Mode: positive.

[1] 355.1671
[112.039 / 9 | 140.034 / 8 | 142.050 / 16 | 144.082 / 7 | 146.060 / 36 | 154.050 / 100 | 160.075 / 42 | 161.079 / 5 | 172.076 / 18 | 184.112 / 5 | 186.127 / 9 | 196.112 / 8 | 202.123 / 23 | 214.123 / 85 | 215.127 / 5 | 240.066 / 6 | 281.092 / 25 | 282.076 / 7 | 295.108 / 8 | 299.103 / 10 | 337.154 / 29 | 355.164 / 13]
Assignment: Composition C20H23N2O4+; not identified further. (p = 1.00). It comes off at 386 s.
Assigned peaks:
- 112.039 C5H6NO2+
- 140.034 C6H6NO3+
- 142.050 C6H8NO3+
- 146.060 C9H8NO+
- 154.050 C7H8NO3+
- 160.075 C10H10NO+
- 172.076 C11H10NO+
- 184.112 C13H14N+
- 186.127 C13H16N+
- 196.112 C14H14N+
- 202.123 C13H16NO+
- 214.123 C14H16NO+
- 240.066 C14H10NO3+
- 281.092 C16H13N2O3+
- 282.076 C16H12NO4+
- 295.108 C17H15N2O3+
- 299.103 C16H15N2O4+
- 337.154 C20H21N2O3+
- 355.164 precursor

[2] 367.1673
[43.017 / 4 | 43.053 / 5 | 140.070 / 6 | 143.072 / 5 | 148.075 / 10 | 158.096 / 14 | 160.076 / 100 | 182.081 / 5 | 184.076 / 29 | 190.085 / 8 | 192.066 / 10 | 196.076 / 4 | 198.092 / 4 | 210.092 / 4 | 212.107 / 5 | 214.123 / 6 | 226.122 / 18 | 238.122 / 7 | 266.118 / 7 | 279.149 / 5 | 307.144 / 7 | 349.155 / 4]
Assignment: C21H23N2O4+; most likely C21H22N2O4 as [M+H]+. No structure assigned. (p = 0.96). It comes off at 387 s.
Possible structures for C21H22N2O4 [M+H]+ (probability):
- Speradine a, CC(=O)C1=C(O)C2C3C4C(=O)N(C)c5cccc(c54)CC3C(C)(C)N2C1=O 42%
- something else 58%
Assigned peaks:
- 43.053 C3H7+
- 140.070 C7H10NO2+
- 148.075 C9H10NO+
- 158.096 C11H12N+
- 160.076 C10H10NO+
- 182.081 C9H12NO3+
- 184.076 C12H10NO+
- 190.085 C11H12NO2+
- 192.066 C10H10NO3+
- 196.076 C13H10NO+
- 212.107 C14H14NO+
- 214.123 C14H16NO+
- 226.122 C15H16NO+
- 238.122 C16H16NO+
- 266.118 C17H16NO2+
- 279.149 C18H19N2O+
- 307.144 C19H19N2O2+

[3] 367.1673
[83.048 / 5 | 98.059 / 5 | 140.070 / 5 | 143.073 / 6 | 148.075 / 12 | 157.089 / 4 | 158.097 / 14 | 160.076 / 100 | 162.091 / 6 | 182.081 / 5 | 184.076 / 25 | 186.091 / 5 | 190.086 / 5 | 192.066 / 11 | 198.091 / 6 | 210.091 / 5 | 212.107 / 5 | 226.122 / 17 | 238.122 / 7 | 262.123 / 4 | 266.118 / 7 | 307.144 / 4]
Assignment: C21H23N2O4+; most likely C21H22N2O4 as [M+H]+. No structure assigned. (p = 0.95). It comes off at 388 s.
Possible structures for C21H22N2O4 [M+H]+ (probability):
- Speradine a, CC(=O)C1=C(O)C2C3C4C(=O)N(C)c5cccc(c54)CC3C(C)(C)N2C1=O 42%
- something else 58%
Assigned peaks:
- 83.048 C5H7O+
- 98.059 C5H8NO+
- 140.070 C7H10NO2+
- 148.075 C9H10NO+
- 158.097 C11H12N+
- 160.076 C10H10NO+
- 162.091 C10H12NO+
- 182.081 C9H12NO3+
- 184.076 C12H10NO+
- 186.091 C12H12NO+
- 190.086 C11H12NO2+
- 192.066 C10H10NO3+
- 198.091 C13H12NO+
- 210.091 C14H12NO+
- 212.107 C14H14NO+
- 226.122 C15H16NO+
- 238.122 C16H16NO+
- 262.123 C18H16NO+
- 266.118 C17H16NO2+
- 307.144 C19H19N2O2+

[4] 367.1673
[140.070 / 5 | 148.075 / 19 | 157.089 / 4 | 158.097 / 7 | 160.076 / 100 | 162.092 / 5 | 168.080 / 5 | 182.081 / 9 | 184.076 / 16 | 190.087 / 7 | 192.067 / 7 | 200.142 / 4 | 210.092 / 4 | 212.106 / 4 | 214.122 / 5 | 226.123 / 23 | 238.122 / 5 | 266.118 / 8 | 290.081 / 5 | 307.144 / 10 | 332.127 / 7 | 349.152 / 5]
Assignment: C21H23N2O4+; most likely C21H22N2O4 as [M+H]+. No structure assigned. (p = 0.95). It comes off at 391 s.
Possible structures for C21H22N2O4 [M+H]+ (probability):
- Speradine a, CC(=O)C1=C(O)C2C3C4C(=O)N(C)c5cccc(c54)CC3C(C)(C)N2C1=O 42%
- something else 58%
Assigned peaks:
- 140.070 C7H10NO2+
- 148.075 C9H10NO+
- 160.076 C10H10NO+
- 168.080 C12H10N+
- 182.081 C9H12NO3+
- 184.076 C12H10NO+
- 190.087 C11H12NO2+
- 200.142 C14H18N+
- 210.092 C14H12NO+
- 214.122 C14H16NO+
- 226.123 C15H16NO+
- 238.122 C16H16NO+
- 266.118 C17H16NO2+
- 290.081 C18H12NO3+
- 307.144 C19H19N2O2+
- 332.127 C21H18NO3+
- 349.152 C21H21N2O3+

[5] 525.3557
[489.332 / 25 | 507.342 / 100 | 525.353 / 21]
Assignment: Tentative composition C28H49N2O7+. (p = 0.51). It comes off at 391 s.
Assigned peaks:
- 489.332 C28H45N2O5+
- 507.342 C28H47N2O6+
- 525.353 precursor

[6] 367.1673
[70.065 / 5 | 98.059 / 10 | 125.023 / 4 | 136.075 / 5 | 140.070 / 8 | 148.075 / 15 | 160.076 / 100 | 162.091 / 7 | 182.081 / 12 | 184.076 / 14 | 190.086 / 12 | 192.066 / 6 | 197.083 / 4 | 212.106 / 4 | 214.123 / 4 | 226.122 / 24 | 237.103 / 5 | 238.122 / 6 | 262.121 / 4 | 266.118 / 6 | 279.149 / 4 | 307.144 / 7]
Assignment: C21H23N2O4+; most likely C21H22N2O4 as [M+H]+. No structure assigned. (p = 0.95). It comes off at 393 s.
Possible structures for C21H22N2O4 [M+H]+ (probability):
- Speradine a, CC(=O)C1=C(O)C2C3C4C(=O)N(C)c5cccc(c54)CC3C(C)(C)N2C1=O 42%
- something else 58%
Assigned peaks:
- 70.065 C4H8N+
- 98.059 C5H8NO+
- 136.075 C8H10NO+
- 140.070 C7H10NO2+
- 148.075 C9H10NO+
- 160.076 C10H10NO+
- 162.091 C10H12NO+
- 182.081 C9H12NO3+
- 184.076 C12H10NO+
- 190.086 C11H12NO2+
- 192.066 C10H10NO3+
- 226.122 C15H16NO+
- 237.103 C15H13N2O+
- 238.122 C16H16NO+
- 262.121 C18H16NO+
- 266.118 C17H16NO2+
- 307.144 C19H19N2O2+

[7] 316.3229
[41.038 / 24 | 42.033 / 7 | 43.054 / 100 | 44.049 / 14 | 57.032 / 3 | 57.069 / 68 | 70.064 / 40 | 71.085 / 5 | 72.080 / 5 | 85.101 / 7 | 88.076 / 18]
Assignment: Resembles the [M+H]+ spectrum of 2,2'-(Tetradecylimino)diethanol (CCCCCCCCCCCCCCN(CCO)CCO, m/z 302.3054); the precursor differs by +CH2. (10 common, 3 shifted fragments) So [M+H]+ of C19H41NO2. Suggests one more CH2 (methylated form or homolog). It comes off at 393 s.
Assigned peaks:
- 41.038 C3H5+
- 42.033 C2H4N+
- 43.054 C3H7+
- 44.049 C2H6N+
- 57.069 C4H9+
- 70.064 C4H8N+
- 71.085 C5H11+
- 85.101 C6H13+
- 88.076 C4H10NO+

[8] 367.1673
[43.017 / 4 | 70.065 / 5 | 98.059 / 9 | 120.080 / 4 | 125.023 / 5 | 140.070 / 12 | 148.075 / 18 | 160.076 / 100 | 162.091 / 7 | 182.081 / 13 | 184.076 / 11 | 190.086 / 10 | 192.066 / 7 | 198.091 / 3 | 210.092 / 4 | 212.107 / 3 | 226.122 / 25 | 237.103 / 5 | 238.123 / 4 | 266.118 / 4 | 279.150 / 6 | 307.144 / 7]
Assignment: C21H23N2O4+; most likely C21H22N2O4 as [M+H]+. No structure assigned. (p = 0.95). It comes off at 396 s.
Possible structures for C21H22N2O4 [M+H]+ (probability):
- Speradine a, CC(=O)C1=C(O)C2C3C4C(=O)N(C)c5cccc(c54)CC3C(C)(C)N2C1=O 42%
- something else 58%
Assigned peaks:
- 70.065 C4H8N+
- 98.059 C5H8NO+
- 120.080 C8H10N+
- 125.023 C6H5O3+
- 140.070 C7H10NO2+
- 148.075 C9H10NO+
- 160.076 C10H10NO+
- 162.091 C10H12NO+
- 182.081 C9H12NO3+
- 184.076 C12H10NO+
- 190.086 C11H12NO2+
- 192.066 C10H10NO3+
- 210.092 C14H12NO+
- 226.122 C15H16NO+
- 237.103 C15H13N2O+
- 266.118 C17H16NO2+
- 279.150 C18H19N2O+
- 307.144 C19H19N2O2+

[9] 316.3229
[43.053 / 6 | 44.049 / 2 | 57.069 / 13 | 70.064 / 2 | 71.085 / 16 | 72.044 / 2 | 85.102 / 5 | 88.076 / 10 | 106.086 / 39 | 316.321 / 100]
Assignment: Composition C19H42NO2+; not identified further. (p = 1.00). It comes off at 397 s.
Assigned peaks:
- 43.053 C3H7+
- 57.069 C4H9+
- 71.085 C5H11+
- 85.102 C6H13+
- 316.321 precursor

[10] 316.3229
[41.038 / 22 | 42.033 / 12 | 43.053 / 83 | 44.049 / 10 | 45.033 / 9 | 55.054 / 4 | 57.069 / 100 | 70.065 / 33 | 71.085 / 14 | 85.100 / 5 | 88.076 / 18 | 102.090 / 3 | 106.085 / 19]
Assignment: C19H42NO2+; most likely C19H41NO2 as [M+H]+. No structure assigned. (p = 0.94). It comes off at 397 s.
Possible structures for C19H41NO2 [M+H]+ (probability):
- 2-[2-hydroxyethyl(pentadecyl)amino]ethanol, CCCCCCCCCCCCCCCN(CCO)CCO 44%
- 2-[2-hydroxyethyl(13-methyltetradecyl)amino]ethanol, CC(C)CCCCCCCCCCCCN(CCO)CCO 4%
- something else 52%
Assigned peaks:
- 41.038 C3H5+
- 42.033 C2H4N+
- 43.053 C3H7+
- 44.049 C2H6N+
- 45.033 C2H5O+
- 57.069 C4H9+
- 70.065 C4H8N+
- 71.085 C5H11+
- 88.076 C4H10NO+
- 106.085 C4H12NO2+

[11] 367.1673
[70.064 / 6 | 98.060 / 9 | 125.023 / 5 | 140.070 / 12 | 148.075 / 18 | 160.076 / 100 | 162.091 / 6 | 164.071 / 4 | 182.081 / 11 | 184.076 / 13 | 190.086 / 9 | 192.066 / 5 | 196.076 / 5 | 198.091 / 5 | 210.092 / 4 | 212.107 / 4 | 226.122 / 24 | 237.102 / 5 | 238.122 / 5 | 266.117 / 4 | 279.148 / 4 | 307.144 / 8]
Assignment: C21H23N2O4+; most likely C21H22N2O4 as [M+H]+. No structure assigned. (p = 0.94). It comes off at 399 s.
Possible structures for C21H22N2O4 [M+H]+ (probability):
- Speradine a, CC(=O)C1=C(O)C2C3C4C(=O)N(C)c5cccc(c54)CC3C(C)(C)N2C1=O 42%
- something else 58%
Assigned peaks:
- 70.064 C4H8N+
- 98.060 C5H8NO+
- 125.023 C6H5O3+
- 140.070 C7H10NO2+
- 148.075 C9H10NO+
- 160.076 C10H10NO+
- 162.091 C10H12NO+
- 164.071 C9H10NO2+
- 182.081 C9H12NO3+
- 184.076 C12H10NO+
- 190.086 C11H12NO2+
- 192.066 C10H10NO3+
- 196.076 C13H10NO+
- 198.091 C13H12NO+
- 212.107 C14H14NO+
- 226.122 C15H16NO+
- 237.102 C15H13N2O+
- 238.122 C16H16NO+
- 266.117 C17H16NO2+
- 307.144 C19H19N2O2+

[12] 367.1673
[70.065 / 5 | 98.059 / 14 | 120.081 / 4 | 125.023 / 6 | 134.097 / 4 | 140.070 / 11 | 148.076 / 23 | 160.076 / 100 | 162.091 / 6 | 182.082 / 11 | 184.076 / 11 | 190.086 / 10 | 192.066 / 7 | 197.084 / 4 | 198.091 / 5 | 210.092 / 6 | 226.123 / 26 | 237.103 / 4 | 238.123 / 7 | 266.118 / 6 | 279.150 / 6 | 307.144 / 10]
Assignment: C21H23N2O4+; most likely C21H22N2O4 as [M+H]+. No structure assigned. (p = 0.94). It comes off at 400 s.
Possible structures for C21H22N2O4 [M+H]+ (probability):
- Speradine a, CC(=O)C1=C(O)C2C3C4C(=O)N(C)c5cccc(c54)CC3C(C)(C)N2C1=O 42%
- something else 58%
Assigned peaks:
- 70.065 C4H8N+
- 98.059 C5H8NO+
- 125.023 C6H5O3+
- 140.070 C7H10NO2+
- 148.076 C9H10NO+
- 160.076 C10H10NO+
- 162.091 C10H12NO+
- 184.076 C12H10NO+
- 190.086 C11H12NO2+
- 192.066 C10H10NO3+
- 198.091 C13H12NO+
- 226.123 C15H16NO+
- 237.103 C15H13N2O+
- 238.123 C16H16NO+
- 266.118 C17H16NO2+
- 307.144 C19H19N2O2+

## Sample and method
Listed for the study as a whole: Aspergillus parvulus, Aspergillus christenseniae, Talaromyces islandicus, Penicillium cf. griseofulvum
Mass spectrometer: 6545 Q-TOF LC/MS
Dataset: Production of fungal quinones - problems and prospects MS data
